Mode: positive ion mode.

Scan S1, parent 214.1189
[214.1193, 35] <C9H16N3O3+ (precursor)>
[198.0947, 62]
[198.0792, 50]
[197.0918, 198] <C9H13N2O3+ (NH3 lost)>
[195.0757, 206]
[170.0846, 105]
[169.0757, 109]
[156.0859, 35]
[155.0813, 349] <C7H11N2O2+ (C2H5NO lost)>
[153.0668, 109] <C7H9N2O2+ (C2H7NO lost)>
[141.0526, 36]
[127.0867, 999] <C6H11N2O+ (C3H5NO2 lost)>
[126.0718, 51]
[125.0714, 633] <C6H9N2O+ (C3H7NO2 lost)>
[111.0578, 36]
[104.9616, 46]
[100.0891, 34]
[99.0924, 244] <C5H11N2+>
[87.0544, 34]
[86.0956, 97] <C5H12N+>
[85.0399, 153] <C3H5N2O+>
[84.0815, 57] <C5H10N+>
[82.0650, 129] <C5H8N+>
[72.0803, 184] <C4H10N+>
[70.0644, 514] <C4H8N+>
[70.0267, 40]
[68.0486, 40] <C4H6N+>
[55.0529, 70]
Ion formula C9H16N3O3+; adduct and structure open. It comes off at 183 s.
Chance of each structure for C9H15N3O3 [M+H]+: 2-[(2S,5S)-3,6-dioxo-5-propan-2-ylpiperazin-2-yl]acetamide, CC(C)C1NC(=O)C(CC(N)=O)NC1=O (in silico) 0.16; 3-amino-4-[(2S)-2-formylpyrrolidin-1-yl]-4-oxobutanamide, NC(=O)CC(N)C(=O)N1CCCC1C=O 0.11; something else 0.73

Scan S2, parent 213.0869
[198.0802, 116]
[197.0932, 218]
[196.0795, 73]
[195.0781, 384]
[170.0832, 137]
[170.0693, 35]
[169.0763, 113]
[155.0832, 59]
[155.0638, 32]
[154.0681, 42]
[153.0659, 231] <C7H9N2O2+ (C2H4O2 lost)>
[147.1152, 34]
[139.0846, 32]
[127.0867, 581] <C6H11N2O+ (C3H2O3 lost)>
[126.0729, 75]
[125.0711, 999] <C6H9N2O+ (C3H4O3 lost)>
[120.0825, 43]
[113.0359, 52]
[99.0908, 67] <C5H11N2+>
[97.0394, 32]
[85.0401, 191] <C3H5N2O+>
[84.0445, 73] <C4H6NO+>
[81.0436, 60]
[72.0808, 128] <C4H10N+>
[71.0666, 39]
[70.0649, 536] <C4H8N+>
[66.0456, 39]
[56.0494, 32]
C9H13N2O4+; most likely C9H12N2O4 as [M+H]+. No structure assigned. Likely class: Carboxylic acids and derivatives. It comes off at 185 s.
Chance of each structure for C9H12N2O4 [M+H]+: O=C(O)CC1NC(=O)C2CCCN2C1=O 0.49; 2-(1-cyclobutyl-2,5-dioxoimidazolidin-4-yl)acetic acid, O=C(O)CC1NC(=O)N(C2CCC2)C1=O 0.03; something else 0.48

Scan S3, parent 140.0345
[140.0347, 999] <C6H6NO3+ (precursor)>
[134.0824, 85]
[123.1029, 35]
[122.0241, 774] <C6H4NO2+ (H2O lost)>
[121.0294, 58]
[112.0396, 115] <C5H6NO2+ (CO lost)>
[98.0613, 115]
[94.0765, 97]
[94.0341, 69]
[78.9844, 101]
[78.0337, 228] <C5H4N+ (CH2O3 lost)>
[77.0272, 97]
[76.0228, 55]
[76.0156, 76]
[70.0675, 74]
[67.9337, 85]
[56.0474, 83]
C6H6NO3+; most likely C6H5NO3 as [M+H]+. No structure assigned. It comes off at 183 s.
Chance of each structure for C6H5NO3 [M+H]+: 6-hydroxynicotinate, O=C(O)c1ccc(=O)[nH]c1 0.19; 5-hydroxy-6-oxo-1H-pyridine-2-carbaldehyde, O=Cc1ccc(O)c(=O)[nH]1 0.05; something else 0.76

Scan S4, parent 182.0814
[141.9546, 31]
[137.0800, 124]
[136.0769, 603]
[123.0441, 155] <C7H7O2+ (C2H5NO lost)>
[120.0525, 155]
[119.0490, 550] <C8H7O+ (CH5NO2 lost)>
[118.0660, 36]
[117.0551, 56] <C5H9O3+ (C4H3N lost)>
[110.0699, 36]
[105.0444, 46]
[97.9689, 75]
[97.0762, 37]
[95.0491, 101] <C6H7O+ (C3H5NO2 lost)>
[92.0580, 42]
[91.0545, 999] <C7H7+ (C2H5NO3 lost)>
[84.0802, 30]
[69.0686, 31]
[65.0379, 193] <C5H5+>
Ion formula C9H12NO3+; adduct and structure open. Likely class: Carboxylic acids and derivatives. It comes off at 189 s.

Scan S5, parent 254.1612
[254.1617, 706] <C11H20N5O2+ (precursor)>
[237.1355, 76] <C11H17N4O2+ (NH3 lost)>
[220.1072, 45]
[212.1397, 34]
[196.1158, 87]
[195.1131, 999] <C10H15N2O2+ (CH5N3 lost)>
[194.1291, 576] <C10H16N3O+ (CH4N2O lost)>
[167.1180, 202] <C9H15N2O+ (C2H5N3O lost)>
[166.1339, 33]
[125.0707, 108] <C6H9N2O+>
[122.0967, 30]
[120.0807, 48] <C8H10N+>
[98.0598, 93] <C5H8NO+>
[70.0645, 199] <C4H8N+>
Ion formula C11H20N5O2+; adduct and structure open. Likely class: Carboxylic acids and derivatives. It comes off at 190 s.

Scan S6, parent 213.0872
[198.0788, 71]
[197.0906, 94]
[196.0794, 61]
[195.0764, 417] <C9H11N2O3+ (H2O lost)>
[170.0840, 76]
[169.0775, 105]
[168.0737, 102]
[156.0786, 66]
[155.0815, 170] <C7H11N2O2+ (C2H2O2 lost)>
[153.0646, 278]
[150.9640, 43]
[144.0670, 72]
[130.0858, 69] <C6H12NO2+ (C3HNO2 lost)>
[127.0866, 470] <C6H11N2O+ (C3H2O3 lost)>
[126.0754, 50]
[125.0718, 999] <C6H9N2O+ (C3H4O3 lost)>
[120.0807, 83] <C8H10N+ (CH3NO4 lost)>
[120.0570, 43]
[117.0574, 43]
[115.0559, 53]
[105.0438, 48]
[99.0931, 65]
[98.0589, 67]
[85.0381, 51]
[84.0819, 57] <C5H10N+>
[82.0647, 70] <C5H8N+>
[70.0646, 592] <C4H8N+>
[55.0543, 116] <C4H7+>
C9H13N2O4+; most likely C9H12N2O4 as [M+H]+. No structure assigned. Likely class: Carboxylic acids and derivatives. It comes off at 188 s.
Chance of each structure for C9H12N2O4 [M+H]+: O=C(O)CC1NC(=O)C2CCCN2C1=O 0.49; 2-(1-cyclobutyl-2,5-dioxoimidazolidin-4-yl)acetic acid, O=C(O)CC1NC(=O)N(C2CCC2)C1=O 0.03; something else 0.48

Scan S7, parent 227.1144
[211.1447, 834]
[209.1290, 123]
[209.1028, 68] <C9H13N4O2+ (H2O lost)>
[183.1503, 239]
[156.0779, 267]
[138.1272, 137]
[136.0765, 114] <C8H10NO+ (CH5N3O2 lost)>
[129.1021, 97] <C6H13N2O+ (C3H2N2O2 lost)>
[127.0876, 499] <C6H11N2O+>
[125.0722, 94]
[112.0764, 103]
[110.0717, 697] <C5H8N3+>
[99.0928, 90]
[96.0448, 69] <C5H6NO+>
[93.0442, 109] <C5H5N2+>
[91.0555, 59]
[86.0958, 316] <C5H12N+>
[85.0396, 83] <C3H5N2O+>
[84.0808, 245] <C5H10N+>
[84.0443, 239] <C4H6NO+>
[83.0595, 234] <C4H7N2+>
[82.0646, 100] <C5H8N+>
[82.0523, 54]
[72.0813, 155] <C4H10N+>
[70.0650, 999] <C4H8N+>
[69.0703, 66] <C5H9+>
[67.0550, 54] <C5H7+>
[55.0533, 64]
C9H15N4O3+; most likely C9H14N4O3 as [M+H]+. No structure assigned. Likely class: Carboxylic acids and derivatives. It comes off at 187 s.

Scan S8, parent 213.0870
[198.0788, 130]
[197.0925, 381]
[196.0783, 49]
[195.0767, 447] <C9H11N2O3+ (H2O lost)>
[170.0867, 168]
[169.0750, 265]
[155.0819, 238] <C7H11N2O2+ (C2H2O2 lost)>
[153.0659, 215] <C7H9N2O2+ (C2H4O2 lost)>
[152.1122, 45]
[144.0794, 40]
[141.0559, 40]
[127.0868, 823] <C6H11N2O+ (C3H2O3 lost)>
[126.0721, 53]
[125.0716, 999] <C6H9N2O+ (C3H4O3 lost)>
[114.0346, 51]
[110.0625, 48]
[99.0923, 191] <C5H11N2+>
[89.0662, 37]
[88.0395, 52] <C3H6NO2+>
[86.0963, 66]
[85.0390, 155] <C3H5N2O+>
[84.0800, 72] <C5H10N+>
[82.0638, 161]
[77.0415, 43]
[72.0805, 170] <C4H10N+>
[70.0644, 700] <C4H8N+>
[58.0299, 38]
[57.0572, 41]
C9H13N2O4+; most likely C9H12N2O4 as [M+H]+. No structure assigned. Likely class: Carboxylic acids and derivatives. It comes off at 184 s.
Chance of each structure for C9H12N2O4 [M+H]+: O=C(O)CC1NC(=O)C2CCCN2C1=O 0.49; 2-(1-cyclobutyl-2,5-dioxoimidazolidin-4-yl)acetic acid, O=C(O)CC1NC(=O)N(C2CCC2)C1=O 0.03; something else 0.48

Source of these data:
Organism or sample type: Pseudomonas aeruginosa
Mass spectrometer: timsTOF Pro
Preparation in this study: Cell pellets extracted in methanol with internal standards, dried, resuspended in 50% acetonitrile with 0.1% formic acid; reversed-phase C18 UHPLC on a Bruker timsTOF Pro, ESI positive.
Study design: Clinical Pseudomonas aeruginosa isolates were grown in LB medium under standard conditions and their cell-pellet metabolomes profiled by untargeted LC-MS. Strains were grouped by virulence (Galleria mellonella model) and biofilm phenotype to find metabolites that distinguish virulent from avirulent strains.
Strain: isolate CH2706
Medium: LB medium
Method: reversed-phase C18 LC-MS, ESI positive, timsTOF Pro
Material: bacterial cell pellet
Time: grown to OD600 about 2
Extract: methanol
Title: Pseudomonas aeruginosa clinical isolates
